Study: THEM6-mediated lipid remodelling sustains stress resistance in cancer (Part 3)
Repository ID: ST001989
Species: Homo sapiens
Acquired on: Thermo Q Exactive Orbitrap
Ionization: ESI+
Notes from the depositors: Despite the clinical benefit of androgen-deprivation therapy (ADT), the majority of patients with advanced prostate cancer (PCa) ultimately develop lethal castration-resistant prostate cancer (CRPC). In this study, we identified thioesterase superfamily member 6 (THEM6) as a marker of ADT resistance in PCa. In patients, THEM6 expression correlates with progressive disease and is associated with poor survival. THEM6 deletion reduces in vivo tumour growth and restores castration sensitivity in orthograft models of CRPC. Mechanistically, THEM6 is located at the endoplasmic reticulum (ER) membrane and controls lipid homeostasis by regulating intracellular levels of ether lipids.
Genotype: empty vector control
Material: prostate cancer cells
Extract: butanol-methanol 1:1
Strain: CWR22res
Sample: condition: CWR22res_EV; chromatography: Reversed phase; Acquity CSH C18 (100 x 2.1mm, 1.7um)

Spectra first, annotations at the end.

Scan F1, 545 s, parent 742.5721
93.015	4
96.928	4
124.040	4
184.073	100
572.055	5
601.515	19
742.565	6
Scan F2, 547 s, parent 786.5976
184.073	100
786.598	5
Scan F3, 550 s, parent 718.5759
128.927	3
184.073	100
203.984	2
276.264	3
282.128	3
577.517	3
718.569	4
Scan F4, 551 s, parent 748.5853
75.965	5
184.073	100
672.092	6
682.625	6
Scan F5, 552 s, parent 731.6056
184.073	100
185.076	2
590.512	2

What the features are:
F1 (742.5721): ether phosphatidylcholine; PC O-34:3; C42H80NO7P; [M+H]+.
Peaks: 742.565: C42H81NO7P+ (precursor) | 601.515: C39H69O4+ | 184.073: C5H15NO4P+
F2 (786.5976): Ion formula C44H85NO8P+; adduct and structure open. Class: Glycerophospholipids.
Peaks: 786.598: C44H85NO8P+ (precursor) | 184.073: C5H15NO4P+
F3 (718.5759): Lipid: PC O-32:1 (C40H80NO7P, [M+H]+).
Peaks: 718.569: C40H81NO7P+ (precursor) | 184.073: C5H15NO4P+
F4 (748.5853): C41H83NO8P+; most likely C41H82NO8P as [M+H]+. No structure assigned. Class: Glycerophospholipids.
Peaks: 184.073: C5H15NO4P+
F5 (731.6056): SM 36:1;O2, C41H83N2O6P, [M+H]+; sphingomyelin by its class-specific fragments.
Peaks: 184.073: C5H15NO4P+
